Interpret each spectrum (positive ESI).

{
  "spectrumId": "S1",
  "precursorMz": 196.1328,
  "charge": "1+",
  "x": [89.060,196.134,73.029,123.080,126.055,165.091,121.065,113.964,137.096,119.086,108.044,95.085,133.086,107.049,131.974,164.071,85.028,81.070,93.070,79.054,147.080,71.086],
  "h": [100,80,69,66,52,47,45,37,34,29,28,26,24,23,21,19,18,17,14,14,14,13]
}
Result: Ion formula C11H18NO2+; adduct and structure open. Elutes at 3.0 min.
Annotated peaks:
- 71.086: C5H11+
- 73.029: C3H5O2+
- 79.054: C6H7+
- 81.070: C6H9+
- 85.028: C4H5O2+
- 93.070: C7H9+
- 95.085: C7H11+
- 107.049: C7H7O+ loss of C4H11NO
- 108.044: C6H6NO+ loss of C5H12O
- 119.086: C9H11+ loss of C2H7NO2
- 121.065: C8H9O+ loss of C3H9NO
- 123.080: C8H11O+ loss of C3H7NO
- 126.055: C6H8NO2+ loss of C5H10
- 137.096: C9H13O+ loss of C2H5NO
- 147.080: C10H11O+ loss of CH7NO
- 165.091: C10H13O2+ loss of CH5N
- 196.134: C11H18NO2+ (precursor)

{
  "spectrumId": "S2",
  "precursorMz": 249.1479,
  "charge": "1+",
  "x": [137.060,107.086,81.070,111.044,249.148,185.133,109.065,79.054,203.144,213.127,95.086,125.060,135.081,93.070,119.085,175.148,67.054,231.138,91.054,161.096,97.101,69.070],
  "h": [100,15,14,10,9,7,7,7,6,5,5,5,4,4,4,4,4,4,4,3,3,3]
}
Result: Ion formula C15H21O3+; adduct and structure open. Elutes at 3.0 min.
Annotated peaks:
- 79.054: C6H7+
- 81.070: C6H9+
- 93.070: C7H9+
- 95.086: C7H11+
- 107.086: C8H11+
- 109.065: C7H9O+
- 111.044: C6H7O2+
- 119.085: C9H11+
- 125.060: C7H9O2+
- 135.081: C9H11O+
- 137.060: C8H9O2+
- 185.133: C14H17+ loss of CH2O2 + H2O
- 203.144: C14H19O+ loss of CH2O2
- 213.127: C15H17O+ loss of 2 H2O
- 249.148: C15H21O3+ (precursor)

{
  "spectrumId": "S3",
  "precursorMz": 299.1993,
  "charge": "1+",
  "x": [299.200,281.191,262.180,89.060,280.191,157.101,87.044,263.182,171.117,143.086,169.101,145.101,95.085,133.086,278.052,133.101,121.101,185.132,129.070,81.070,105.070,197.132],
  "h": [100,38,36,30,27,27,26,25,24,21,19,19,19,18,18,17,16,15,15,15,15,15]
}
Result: Ion formula C20H27O2+; adduct and structure open. Elutes at 3.0 min.
Annotated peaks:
- 81.070: C6H9+
- 87.044: C4H7O2+
- 95.085: C7H11+
- 105.070: C8H9+
- 121.101: C9H13+
- 129.070: C10H9+
- 133.101: C10H13+
- 143.086: C11H11+
- 145.101: C11H13+
- 157.101: C12H13+
- 169.101: C13H13+
- 171.117: C13H15+
- 185.132: C14H17+
- 197.132: C15H17+
- 281.191: C20H25O+ loss of H2O
- 299.200: C20H27O2+ (precursor)

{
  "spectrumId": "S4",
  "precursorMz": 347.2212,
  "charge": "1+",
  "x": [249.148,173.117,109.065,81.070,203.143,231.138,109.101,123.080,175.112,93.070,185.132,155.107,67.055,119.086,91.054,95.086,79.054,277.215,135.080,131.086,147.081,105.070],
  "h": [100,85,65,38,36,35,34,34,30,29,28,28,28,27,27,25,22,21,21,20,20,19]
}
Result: Likely formula C21H30O4 ([M+H]+, ion C21H31O4+). Elutes at 3.1 min.
Annotated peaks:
- 67.055: C5H7+
- 79.054: C6H7+
- 81.070: C6H9+
- 91.054: C7H7+
- 93.070: C7H9+
- 95.086: C7H11+
- 105.070: C8H9+
- 109.065: C7H9O+
- 109.101: C8H13+
- 119.086: C9H11+
- 123.080: C8H11O+
- 131.086: C10H11+
- 135.080: C9H11O+
- 147.081: C10H11O+
- 155.107: C9H15O2+
- 173.117: C9H17O3+
- 175.112: C12H15O+
- 185.132: C14H17+
- 203.143: C14H19O+
- 231.138: C15H19O2+
- 249.148: C15H21O3+ loss of C6H10O
- 277.215: C18H29O2+ loss of C3H2O2

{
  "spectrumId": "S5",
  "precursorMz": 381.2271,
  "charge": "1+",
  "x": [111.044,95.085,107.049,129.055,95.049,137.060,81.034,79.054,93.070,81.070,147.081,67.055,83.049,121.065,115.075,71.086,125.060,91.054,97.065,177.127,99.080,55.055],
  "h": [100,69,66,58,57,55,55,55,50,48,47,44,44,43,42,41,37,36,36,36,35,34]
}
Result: Ion formula C21H33O6+; adduct and structure open. Elutes at 3.1 min.
Annotated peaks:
- 55.055: C4H7+
- 67.055: C5H7+
- 71.086: C5H11+
- 79.054: C6H7+
- 81.034: C5H5O+
- 81.070: C6H9+
- 83.049: C5H7O+
- 91.054: C7H7+
- 93.070: C7H9+
- 95.049: C6H7O+
- 95.085: C7H11+
- 97.065: C6H9O+
- 99.080: C6H11O+
- 107.049: C7H7O+
- 111.044: C6H7O2+
- 115.075: C6H11O2+
- 121.065: C8H9O+
- 125.060: C7H9O2+
- 129.055: C6H9O3+
- 137.060: C8H9O2+
- 147.081: C10H11O+
- 177.127: C12H17O+

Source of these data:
Source given for the study: environmental samples
Mass spectrometer: Q Exactive
Study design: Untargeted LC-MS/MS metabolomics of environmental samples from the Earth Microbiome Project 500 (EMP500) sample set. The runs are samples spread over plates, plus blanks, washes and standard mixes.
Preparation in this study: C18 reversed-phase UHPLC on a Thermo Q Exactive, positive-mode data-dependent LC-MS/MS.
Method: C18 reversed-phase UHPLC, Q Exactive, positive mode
Title: EMP 500 Metabolomics
